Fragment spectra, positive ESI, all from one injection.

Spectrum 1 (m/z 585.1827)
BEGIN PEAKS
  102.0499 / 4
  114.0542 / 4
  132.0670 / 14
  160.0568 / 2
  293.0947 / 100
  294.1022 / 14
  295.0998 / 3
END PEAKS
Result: Composition C20H33N4O16+; not identified further. Class: Carboxylic acids and derivatives. Confidence 0.98. Elutes at 140 s.

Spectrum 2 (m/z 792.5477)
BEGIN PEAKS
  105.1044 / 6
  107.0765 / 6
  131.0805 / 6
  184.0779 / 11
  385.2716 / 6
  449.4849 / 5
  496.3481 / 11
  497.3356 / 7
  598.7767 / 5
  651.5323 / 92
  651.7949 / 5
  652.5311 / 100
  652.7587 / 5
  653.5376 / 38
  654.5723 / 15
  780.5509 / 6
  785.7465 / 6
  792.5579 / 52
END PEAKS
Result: Main product ions: 497.3356 C28H50O5P+, 385.2716 C25H37O3+. Composition C45H79NO8P+; not identified further. Class: Glycerophospholipids. Confidence 0.99. Elutes at 590 s.

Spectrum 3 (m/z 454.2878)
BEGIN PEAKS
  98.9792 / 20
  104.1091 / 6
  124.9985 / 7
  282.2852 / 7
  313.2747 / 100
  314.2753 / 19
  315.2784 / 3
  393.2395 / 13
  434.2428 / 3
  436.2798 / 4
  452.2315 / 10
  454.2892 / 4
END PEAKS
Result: Fragments: 436.2798 C21H43NO6P+, 393.2395 C19H38O6P+. LPE 16:0, C21H44NO7P, [M+H]+; lysophosphatidylethanolamine by its class-specific fragments. Branching and the place of the chain on the backbone are not determined. Elutes at 566 s.

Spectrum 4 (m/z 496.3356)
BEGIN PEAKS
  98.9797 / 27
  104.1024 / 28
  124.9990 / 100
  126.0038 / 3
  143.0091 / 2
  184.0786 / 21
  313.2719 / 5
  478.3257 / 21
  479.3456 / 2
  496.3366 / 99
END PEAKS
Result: Main product ions: 478.3257 C24H49NO6P+, 313.2719 C19H37O3+, 124.9990 C2H6O4P+. Composition C24H51NO7P+; not identified further. Class: Glycerophospholipids. Confidence 0.98. Elutes at 574 s.

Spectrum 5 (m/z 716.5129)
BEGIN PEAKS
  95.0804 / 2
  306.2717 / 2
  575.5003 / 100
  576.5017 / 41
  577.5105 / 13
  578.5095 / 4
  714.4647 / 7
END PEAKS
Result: PE 34:2, C39H74NO8P, [M+H]+; phosphatidylethanolamine by its class-specific fragments. Elutes at 635 s.

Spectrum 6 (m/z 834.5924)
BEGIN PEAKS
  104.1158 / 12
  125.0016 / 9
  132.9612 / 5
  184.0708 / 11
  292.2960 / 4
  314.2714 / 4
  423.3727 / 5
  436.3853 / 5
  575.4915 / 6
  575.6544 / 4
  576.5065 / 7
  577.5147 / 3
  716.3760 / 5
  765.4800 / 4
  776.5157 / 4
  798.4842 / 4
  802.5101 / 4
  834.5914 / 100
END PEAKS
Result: Fragments: 776.5157 C44H75NO8P+, 577.5147 C37H69O4+, 576.5065 C33H71NO4P+. Lipid: PC 40:6 (C48H84NO8P, [M+H]+). Sum composition; the individual chains are not resolved. Elutes at 619 s.

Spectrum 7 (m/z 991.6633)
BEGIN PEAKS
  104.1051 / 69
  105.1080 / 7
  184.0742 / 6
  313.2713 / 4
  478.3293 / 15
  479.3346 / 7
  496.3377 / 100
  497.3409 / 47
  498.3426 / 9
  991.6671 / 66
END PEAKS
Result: Composition C48H101N2O14P2+; not identified further. Class: Glycerophospholipids. Confidence 0.98. Elutes at 580 s.

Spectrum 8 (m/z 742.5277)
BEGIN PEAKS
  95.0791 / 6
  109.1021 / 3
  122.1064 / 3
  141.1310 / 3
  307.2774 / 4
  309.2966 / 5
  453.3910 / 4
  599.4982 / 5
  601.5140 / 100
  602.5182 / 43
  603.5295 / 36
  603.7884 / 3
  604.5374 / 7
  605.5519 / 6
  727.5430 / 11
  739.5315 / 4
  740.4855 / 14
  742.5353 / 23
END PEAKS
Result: Assigned ions: 603.5295 C39H71O4+, 601.5140 C39H69O4+. phosphatidylethanolamine; PE 36:3; C41H76NO8P; [M+H]+. Elutes at 707 s.

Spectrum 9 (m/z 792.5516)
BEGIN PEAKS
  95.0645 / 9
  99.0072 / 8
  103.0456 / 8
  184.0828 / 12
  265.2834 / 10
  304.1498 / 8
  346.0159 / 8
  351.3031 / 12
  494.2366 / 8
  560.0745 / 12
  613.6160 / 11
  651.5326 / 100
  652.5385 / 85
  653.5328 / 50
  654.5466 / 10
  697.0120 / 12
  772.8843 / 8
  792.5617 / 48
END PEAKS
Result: Assigned ions: 652.5385 C39H75NO4P+, 351.3031 C26H39+, 304.1498 C10H27NO7P+, 99.0072 C4H3O3+. phosphatidylethanolamine; PE 40:6; C45H78NO8P; [M+H]+. Elutes at 519 s.

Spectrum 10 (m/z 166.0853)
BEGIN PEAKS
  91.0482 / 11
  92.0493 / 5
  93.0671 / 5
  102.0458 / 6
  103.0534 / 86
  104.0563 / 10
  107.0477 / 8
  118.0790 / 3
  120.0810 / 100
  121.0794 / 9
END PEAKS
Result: Main product ions: 120.0810 C8H10N+, 107.0477 C7H7O+, 103.0534 C8H7+. [M+H]+ of C9H11NO2: Phenylalanine, NC(Cc1ccccc1)C(=O)O. Class: Carboxylic acids and derivatives. Confidence 0.91. Elutes at 151 s.
Ranked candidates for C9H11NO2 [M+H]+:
  Phenylalanine, NC(Cc1ccccc1)C(=O)O, p=0.91
  something else, p=0.09

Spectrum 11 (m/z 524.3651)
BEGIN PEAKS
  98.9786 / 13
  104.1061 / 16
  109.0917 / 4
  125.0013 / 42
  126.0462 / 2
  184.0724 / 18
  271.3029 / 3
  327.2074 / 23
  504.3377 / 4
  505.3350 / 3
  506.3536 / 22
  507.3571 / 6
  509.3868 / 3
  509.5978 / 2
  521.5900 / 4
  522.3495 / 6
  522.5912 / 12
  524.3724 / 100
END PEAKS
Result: Main product ions: 184.0724 C5H15NO4P+, 104.1061 C5H14NO+. LPC 18:0, C26H54NO7P, [M+H]+; lysophosphatidylcholine by its class-specific fragments. Elutes at 636 s.

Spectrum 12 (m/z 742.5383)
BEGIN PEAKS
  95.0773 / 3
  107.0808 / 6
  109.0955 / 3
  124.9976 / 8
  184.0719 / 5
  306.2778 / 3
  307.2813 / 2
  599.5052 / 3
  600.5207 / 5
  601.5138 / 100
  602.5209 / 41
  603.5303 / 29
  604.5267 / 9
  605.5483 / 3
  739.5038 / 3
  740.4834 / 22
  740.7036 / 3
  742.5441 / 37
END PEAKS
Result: Assigned ions: 603.5303 C39H71O4+, 602.5209 C35H73NO4P+, 601.5138 C39H69O4+, 184.0719 C5H15NO4P+. Composition C41H77NO8P+; not identified further. Confidence 0.99. Elutes at 641 s.

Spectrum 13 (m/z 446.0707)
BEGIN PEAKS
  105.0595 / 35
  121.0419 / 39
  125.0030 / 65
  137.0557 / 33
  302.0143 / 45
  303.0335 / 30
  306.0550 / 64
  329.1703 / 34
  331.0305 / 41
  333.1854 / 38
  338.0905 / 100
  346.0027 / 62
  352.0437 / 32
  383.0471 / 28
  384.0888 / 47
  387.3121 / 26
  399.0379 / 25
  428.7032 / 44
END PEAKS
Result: Best formula C16H20F3N3O4S as [M+K]+; not identified further. Elutes at 344 s.

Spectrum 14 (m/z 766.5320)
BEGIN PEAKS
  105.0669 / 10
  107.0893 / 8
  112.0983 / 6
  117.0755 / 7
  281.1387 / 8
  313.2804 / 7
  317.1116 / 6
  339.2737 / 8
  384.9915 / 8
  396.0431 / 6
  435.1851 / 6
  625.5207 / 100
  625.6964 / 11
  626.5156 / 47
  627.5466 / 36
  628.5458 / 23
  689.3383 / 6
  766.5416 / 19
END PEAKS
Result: Fragments are those of a phosphatidylethanolamine. Mass fits PE 38:5, C43H76NO8P, as [M+H]+. Elutes at 497 s.

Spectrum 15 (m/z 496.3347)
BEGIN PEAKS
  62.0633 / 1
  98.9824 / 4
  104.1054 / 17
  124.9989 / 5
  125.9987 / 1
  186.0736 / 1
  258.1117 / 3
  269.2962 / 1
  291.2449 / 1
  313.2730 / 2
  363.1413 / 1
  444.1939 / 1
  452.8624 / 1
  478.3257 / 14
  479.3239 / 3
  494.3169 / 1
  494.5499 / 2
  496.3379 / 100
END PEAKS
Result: Assigned ions: 478.3257 C24H49NO6P+, 124.9989 C2H6O4P+, 104.1054 C5H14NO+. Composition C24H51NO7P+; not identified further. Confidence 0.98. Elutes at 608 s.

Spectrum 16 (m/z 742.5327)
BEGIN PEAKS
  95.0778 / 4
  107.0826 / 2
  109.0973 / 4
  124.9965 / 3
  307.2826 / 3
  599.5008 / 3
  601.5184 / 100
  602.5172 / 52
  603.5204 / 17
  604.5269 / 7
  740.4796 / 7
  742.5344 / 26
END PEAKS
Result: Peaks explained: 604.5269 C38H70NO4+, 601.5184 C39H69O4+. Level 3: PE 36:3 | C41H76NO8P | [M+H]+. Elutes at 673 s.

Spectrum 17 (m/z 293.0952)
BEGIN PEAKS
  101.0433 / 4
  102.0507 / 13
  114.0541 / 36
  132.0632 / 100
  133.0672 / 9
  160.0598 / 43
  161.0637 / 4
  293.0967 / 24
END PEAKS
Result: Neutral formula C10H16N2O8 ([M+H]+); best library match EDTA, SMILES O=C(O)CN(CCN(CC(=O)O)CC(=O)O)CC(=O)O. (Organic acids and derivatives / Carboxylic acids and derivatives). Elutes at 102 s.

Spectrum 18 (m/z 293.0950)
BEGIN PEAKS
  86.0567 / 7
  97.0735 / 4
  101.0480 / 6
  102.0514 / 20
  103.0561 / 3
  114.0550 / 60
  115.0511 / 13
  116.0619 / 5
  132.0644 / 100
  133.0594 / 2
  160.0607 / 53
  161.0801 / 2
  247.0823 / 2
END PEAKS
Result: Fragments: 132.0644 C5H10NO3+, 114.0550 C5H8NO2+. [M+H]+ of C10H16N2O8: EDTA, O=C(O)CN(CCN(CC(=O)O)CC(=O)O)CC(=O)O. Confidence 0.93. Elutes at 256 s.
Ranked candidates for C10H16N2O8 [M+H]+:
  EDTA, O=C(O)CN(CCN(CC(=O)O)CC(=O)O)CC(=O)O, p=0.93
  something else, p=0.07

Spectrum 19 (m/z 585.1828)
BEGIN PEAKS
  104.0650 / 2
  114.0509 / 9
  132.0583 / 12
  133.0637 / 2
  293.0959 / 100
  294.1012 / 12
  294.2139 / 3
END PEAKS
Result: Composition C20H33N4O16+; not identified further. Class: Carboxylic acids and derivatives. Confidence 0.98. Elutes at 172 s.

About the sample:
Species: Homo sapiens
Mass spectrometer: micrOTOF-Q II
Title: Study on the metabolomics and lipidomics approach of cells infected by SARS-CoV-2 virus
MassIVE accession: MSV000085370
